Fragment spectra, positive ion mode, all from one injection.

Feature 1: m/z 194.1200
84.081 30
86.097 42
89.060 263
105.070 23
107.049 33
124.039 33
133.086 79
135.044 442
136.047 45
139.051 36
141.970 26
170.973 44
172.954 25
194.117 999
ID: The ion is C11H16NO2+. Observed at 0.9 min.
Peaks: 194.117: C11H16NO2+ (precursor) | 135.044: C8H7O2+ (C3H9N lost) | 124.039: C6H6NO2+ (C5H10 lost) | 107.049: C7H7O+ (C4H9NO lost) | 105.070: C8H9+ (C3H7NO2 lost) | 86.097: C5H12N+ (C6H4O2 lost) | 84.081: C5H10N+ (C6H6O2 lost)

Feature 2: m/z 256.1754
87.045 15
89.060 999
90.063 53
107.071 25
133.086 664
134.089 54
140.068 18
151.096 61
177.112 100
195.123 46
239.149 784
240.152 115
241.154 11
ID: pentaethylene glycol, OCCOCCOCCOCCOCCO; C10H22O6, [M+NH4]+. No standard was run. Observed at 1.0 min.
Peaks: 239.149: C10H23O6+ (NH3 lost) | 195.123: C8H19O5+ (C2H7NO lost) | 177.112: C8H17O4+ (C2H9NO2 lost) | 151.096: C6H15O4+ (C4H11NO2 lost) | 89.060: C4H9O2+ (C6H17NO4 lost)
Structure candidates for C10H22O6 [M+NH4]+, most likely first: pentaethylene glycol, OCCOCCOCCOCCOCCO 91% | none of these 9%

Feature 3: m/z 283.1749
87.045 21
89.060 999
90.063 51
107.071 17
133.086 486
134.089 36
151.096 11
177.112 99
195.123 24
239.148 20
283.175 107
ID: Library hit: Hexaethylene glycol; C12H26O7; [M+H]+; OCCOCCOCCOCCOCCOCCO. Compound class: Organic oxygen compounds > Organooxygen compounds. Observed at 1.3 min.
Peaks: 283.175: C12H27O7+ (precursor) | 239.148: C10H23O6+ (C2H4O lost) | 195.123: C8H19O5+ (C4H8O2 lost) | 177.112: C8H17O4+ (C4H10O3 lost) | 151.096: C6H15O4+ (C6H12O3 lost) | 89.060: C4H9O2+ (C8H18O5 lost) | 87.045: C4H7O2+ (C8H20O5 lost)

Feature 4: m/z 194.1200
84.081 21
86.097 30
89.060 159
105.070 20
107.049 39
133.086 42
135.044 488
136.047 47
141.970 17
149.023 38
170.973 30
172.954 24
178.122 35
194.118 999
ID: The ion is C11H16NO2+. Observed at 1.4 min.
Peaks: 194.118: C11H16NO2+ (precursor) | 135.044: C8H7O2+ (C3H9N lost) | 107.049: C7H7O+ (C4H9NO lost) | 105.070: C8H9+ (C3H7NO2 lost) | 86.097: C5H12N+ (C6H4O2 lost) | 84.081: C5H10N+ (C6H6O2 lost)

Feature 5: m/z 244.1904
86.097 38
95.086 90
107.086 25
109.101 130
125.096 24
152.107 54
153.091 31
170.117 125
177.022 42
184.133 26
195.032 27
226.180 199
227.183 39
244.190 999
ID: Likely formula C13H25NO3 ([M+H]+, ion C13H26NO3+). Observed at 2.2 min.
Peaks: 244.190: C13H26NO3+ (precursor) | 226.180: C13H24NO2+ (H2O lost) | 184.133: C10H18NO2+ (C3H8O lost) | 170.117: C9H16NO2+ (C4H10O lost) | 125.096: C8H13O+ (C5H13NO2 lost) | 109.101: C8H13+ (C5H13NO3 lost) | 107.086: C8H11+ (C5H15NO3 lost) | 95.086: C7H11+ (C6H15NO3 lost) | 86.097: C5H12N+ (C8H14O3 lost)

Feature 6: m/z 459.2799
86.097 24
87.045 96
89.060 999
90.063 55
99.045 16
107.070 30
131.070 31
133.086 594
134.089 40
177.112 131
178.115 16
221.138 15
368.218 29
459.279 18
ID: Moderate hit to decaethylene glycol, OCCOCCOCCOCCOCCOCCOCCOCCOCCOCCO; C20H42O11 as [M+H]+. The formula is firmer than the structure. Observed at 2.3 min.
Peaks: 459.279: C20H43O11+ (precursor) | 221.138: C10H21O5+ | 177.112: C8H17O4+ | 131.070: C6H11O3+ | 107.070: C4H11O3+ | 89.060: C4H9O2+ | 87.045: C4H7O2+

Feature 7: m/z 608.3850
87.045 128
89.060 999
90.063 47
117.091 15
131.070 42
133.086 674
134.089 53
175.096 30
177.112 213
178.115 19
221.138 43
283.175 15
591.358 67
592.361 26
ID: Putatively HO-PEG13-OH (C26H54O14, [M+NH4]+): C(COCCOCCOCCOCCOCCOCCOCCOCCOCCOCCOCCO)OCCO. Observed at 2.4 min.
Peaks: 221.138: C10H21O5+ | 177.112: C8H17O4+ | 117.091: C6H13O2+ | 89.060: C4H9O2+ | 87.045: C4H7O2+

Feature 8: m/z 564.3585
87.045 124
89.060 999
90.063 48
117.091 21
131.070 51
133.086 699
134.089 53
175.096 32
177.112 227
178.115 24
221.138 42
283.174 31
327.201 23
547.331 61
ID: Level 2: dodecaethylene glycol | C24H50O13 | [M+NH4]+ | OCCOCCOCCOCCOCCOCCOCCOCCOCCOCCOCCOCCO. Class: Organic oxygen compounds / Organooxygen compounds. Observed at 2.5 min.
Peaks: 547.331: C24H51O13+ (NH3 lost) | 221.138: C10H21O5+ | 177.112: C8H17O4+ | 175.096: C8H15O4+ | 131.070: C6H11O3+ | 117.091: C6H13O2+ | 89.060: C4H9O2+ | 87.045: C4H7O2+

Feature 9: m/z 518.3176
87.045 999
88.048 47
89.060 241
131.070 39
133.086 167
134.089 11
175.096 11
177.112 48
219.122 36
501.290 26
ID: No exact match. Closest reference: undecaethylene glycol, OCCOCCOCCOCCOCCOCCOCCOCCOCCOCCOCCO ([M+NH4]+ 520.3328), shifted by -2.0157 (-H2). Ion C22H48NO12+, neutral C22H44O12. Suggests two fewer hydrogens (one more ring or double bond). The link is tentative. Observed at 2.6 min.
Peaks: 501.290: C22H45O12+ (NH3 lost) | 219.122: C10H19O5+ | 177.112: C8H17O4+ | 175.096: C8H15O4+ | 131.070: C6H11O3+ | 89.060: C4H9O2+ | 87.045: C4H7O2+

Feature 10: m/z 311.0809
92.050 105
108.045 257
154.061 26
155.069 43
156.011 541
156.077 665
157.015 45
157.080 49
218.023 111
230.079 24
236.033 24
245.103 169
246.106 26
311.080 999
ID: Neutral formula C12H14N4O4S ([M+H]+); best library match Sulfadimethoxine, SMILES COc1cc(NS(=O)(=O)c2ccc(N)cc2)nc(OC)n1. The isomer Sulfadoxine (COc1ncnc(NS(=O)(=O)c2ccc(N)cc2)c1OC) fits about as well. Observed at 3.1 min.
Peaks: 311.080: C12H15N4O4S+ (precursor) | 245.103: C12H13N4O2+ (H2O2S lost) | 218.023: C6H8N3O4S+ (C6H7N lost) | 156.077: C6H10N3O2+ (C6H5NO2S lost) | 156.011: C6H6NO2S+ (C6H9N3O2 lost) | 154.061: C6H8N3O2+ (C6H7NO2S lost) | 108.045: C6H6NO+ | 92.050: C6H6N+

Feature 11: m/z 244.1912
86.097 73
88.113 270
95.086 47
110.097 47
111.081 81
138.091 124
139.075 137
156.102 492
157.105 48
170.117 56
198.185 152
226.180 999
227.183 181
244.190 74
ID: Likely formula C13H25NO3 ([M+H]+, ion C13H26NO3+). Class: Fatty Acyls. Observed at 3.4 min.
Peaks: 244.190: C13H26NO3+ (precursor) | 226.180: C13H24NO2+ (H2O lost) | 198.185: C12H24NO+ (CH2O2 lost) | 170.117: C9H16NO2+ (C4H10O lost) | 156.102: C8H14NO2+ (C5H12O lost) | 111.081: C7H11O+ (C6H15NO2 lost) | 110.097: C7H12N+ (C6H14O3 lost) | 95.086: C7H11+ (C6H15NO3 lost) | 88.113: C5H14N+ (C8H12O3 lost) | 86.097: C5H12N+ (C8H14O3 lost)
Structure candidates for C13H25NO3 [M+H]+, most likely first: CCC(C)CNC(=O)CCCCCCC(=O)O (in silico) 20% | 8-oxo-8-(pentylamino)octanoic acid, CCCCCNC(=O)CCCCCCC(=O)O 13% | none of these 67%

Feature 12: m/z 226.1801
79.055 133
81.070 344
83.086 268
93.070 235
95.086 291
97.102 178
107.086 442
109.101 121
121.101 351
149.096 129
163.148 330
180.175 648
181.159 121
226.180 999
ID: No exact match. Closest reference: Brassylic acid, O=C(O)CCCCCCCCCCCC(=O)O ([M+H-H2O]+ 227.1642), shifted by -0.9840 (+HN -O). Ion formula C13H24NO2+. Reads as O replaced by NH (such as acid to amide). The formula is firmer than the structure. Observed at 3.7 min.
Peaks: 226.180: C13H24NO2+ (precursor) | 181.159: C12H21O+ (CH3NO lost) | 180.175: C12H22N+ (CH2O2 lost) | 163.148: C12H19+ (CH5NO2 lost) | 121.101: C9H13+ (C4H11NO2 lost) | 109.101: C8H13+ (C5H11NO2 lost) | 107.086: C8H11+ (C5H13NO2 lost) | 97.102: C7H13+ (C6H11NO2 lost) | 95.086: C7H11+ (C6H13NO2 lost) | 93.070: C7H9+ (C6H15NO2 lost) | 83.086: C6H11+ (C7H13NO2 lost) | 81.070: C6H9+ (C7H15NO2 lost) | 79.055: C6H7+ (C7H17NO2 lost)

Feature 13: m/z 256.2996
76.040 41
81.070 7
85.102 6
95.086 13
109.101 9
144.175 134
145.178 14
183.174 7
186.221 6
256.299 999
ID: The ion is C17H38N+. Observed at 5.0 min.
Peaks: 256.299: C17H38N+ (precursor) | 186.221: C12H28N+ (C5H10 lost) | 144.175: C9H22N+ (C8H16 lost) | 85.102: C6H13+ (C11H25N lost)

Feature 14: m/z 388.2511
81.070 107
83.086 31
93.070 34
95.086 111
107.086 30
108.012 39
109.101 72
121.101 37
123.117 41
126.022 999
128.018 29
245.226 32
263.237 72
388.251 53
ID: C20H37NO4S, seen as [M+H]+: FA 18:2 amide of taurine. The chain is known only by its carbons and double bonds. Observed at 5.0 min.
Peaks: 388.251: C20H38NO4S+ (precursor) | 263.237: C18H31O+ (C2H7NO3S lost) | 245.226: C18H29+ (C2H9NO4S lost) | 126.022: C2H8NO3S+ | 123.117: C9H15+ | 121.101: C9H13+ | 109.101: C8H13+ | 108.012: C2H6NO2S+ | 107.086: C8H11+ | 95.086: C7H11+ | 93.070: C7H9+ | 83.086: C6H11+ | 81.070: C6H9+

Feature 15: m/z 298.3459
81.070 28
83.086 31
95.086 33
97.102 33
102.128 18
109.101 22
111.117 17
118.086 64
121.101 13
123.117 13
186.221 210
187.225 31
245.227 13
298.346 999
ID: The ion is C20H44N+. Class: Organonitrogen compounds. Observed at 5.3 min.
Peaks: 298.346: C20H44N+ (precursor) | 186.221: C12H28N+ (C8H16 lost) | 111.117: C8H15+ (C12H29N lost) | 102.128: C6H16N+ (C14H28 lost) | 97.102: C7H13+ | 83.086: C6H11+

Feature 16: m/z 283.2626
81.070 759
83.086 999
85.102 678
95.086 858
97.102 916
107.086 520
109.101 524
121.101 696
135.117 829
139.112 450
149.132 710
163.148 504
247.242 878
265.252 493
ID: The ion is C18H35O2+. Observed at 5.4 min.
Peaks: 265.252: C18H33O+ (H2O lost) | 247.242: C18H31+ (2 H2O lost) | 149.132: C11H17+ (C7H18O2 lost) | 139.112: C9H15O+ (C9H20O lost) | 135.117: C10H15+ (C8H20O2 lost) | 121.101: C9H13+ (C9H22O2 lost) | 109.101: C8H13+ (C10H22O2 lost) | 107.086: C8H11+ (C10H24O2 lost) | 97.102: C7H13+ (C11H22O2 lost) | 95.086: C7H11+ (C11H24O2 lost) | 85.102: C6H13+ (C12H22O2 lost) | 83.086: C6H11+ | 81.070: C6H9+

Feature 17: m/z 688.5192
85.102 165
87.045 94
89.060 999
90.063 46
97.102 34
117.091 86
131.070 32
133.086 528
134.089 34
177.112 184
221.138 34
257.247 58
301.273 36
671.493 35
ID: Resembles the [M+NH4]+ spectrum of Polidocanol (CCCCCCCCCCCCOCCOCCOCCOCCOCCOCCOCCOCCOCCO, m/z 600.4681); the precursor differs by +C4H8O2. Ion C34H74NO12+, neutral C34H70O12. The link is tentative. Observed at 5.4 min.
Peaks: 671.493: C34H71O12+ (NH3 lost) | 301.273: C18H37O3+ | 257.247: C16H33O2+ | 221.138: C10H21O5+ | 177.112: C8H17O4+ | 131.070: C6H11O3+ | 117.091: C6H13O2+ | 97.102: C7H13+ | 89.060: C4H9O2+ | 87.045: C4H7O2+ | 85.102: C6H13+

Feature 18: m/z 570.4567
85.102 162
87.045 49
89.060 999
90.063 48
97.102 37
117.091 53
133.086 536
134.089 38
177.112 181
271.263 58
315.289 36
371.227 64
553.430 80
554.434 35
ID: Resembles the [M+NH4]+ spectrum of Polidocanol (CCCCCCCCCCCCOCCOCCOCCOCCOCCOCCOCCOCCOCCO, m/z 600.4681); the precursor differs by -CH2O. That gives C29H60O9 ([M+NH4]+). Treat the relationship as a lead only. Observed at 5.6 min.
Peaks: 553.430: C29H61O9+ (NH3 lost) | 371.227: C16H35O9+ (C13H29N lost) | 271.263: C17H35O2+ | 177.112: C8H17O4+ | 117.091: C6H13O2+ | 97.102: C7H13+ | 89.060: C4H9O2+ | 87.045: C4H7O2+ | 85.102: C6H13+

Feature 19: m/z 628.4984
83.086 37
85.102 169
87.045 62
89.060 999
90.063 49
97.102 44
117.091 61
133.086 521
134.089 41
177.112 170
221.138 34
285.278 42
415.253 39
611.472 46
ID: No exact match. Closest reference: Polidocanol, CCCCCCCCCCCCOCCOCCOCCOCCOCCOCCOCCOCCOCCO ([M+NH4]+ 600.4681), shifted by +28.0313 (+C2H4). Formula C32H66O10, [M+NH4]+. Reads as C2H4 more (chain two carbons longer, or two methyls). The formula is firmer than the structure. Observed at 5.7 min.
Peaks: 611.472: C32H67O10+ (NH3 lost) | 415.253: C18H39O10+ | 285.278: C18H37O2+ | 221.138: C10H21O5+ | 177.112: C8H17O4+ | 117.091: C6H13O2+ | 97.102: C7H13+ | 89.060: C4H9O2+ | 87.045: C4H7O2+ | 85.102: C6H13+ | 83.086: C6H11+

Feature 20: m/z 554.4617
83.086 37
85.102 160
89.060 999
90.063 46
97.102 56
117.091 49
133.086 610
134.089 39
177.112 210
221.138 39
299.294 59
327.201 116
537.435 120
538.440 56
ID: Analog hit: Polidocanol | CCCCCCCCCCCCOCCOCCOCCOCCOCCOCCOCCOCCOCCO | [M+NH4]+ | delta -46.0055 | -CH2O2. Ion C29H64NO8+, neutral C29H60O8. The formula is firmer than the structure. Observed at 5.8 min.
Peaks: 537.435: C29H61O8+ (NH3 lost) | 327.201: C14H31O8+ | 117.091: C6H13O2+ | 97.102: C7H13+ | 85.102: C6H13+ | 83.086: C6H11+

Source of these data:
Species: Homo sapiens
Acquired on: Q Exactive
Preparation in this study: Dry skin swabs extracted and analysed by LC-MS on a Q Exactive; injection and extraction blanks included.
Material: skin swab, left hip (dry swab)
Time: 16 days since placement
Clinical group: post rupture
Project: Swabs from Forensics Body Decomposition Project
Keywords: Corpse, Swab, Decomposition
Accession: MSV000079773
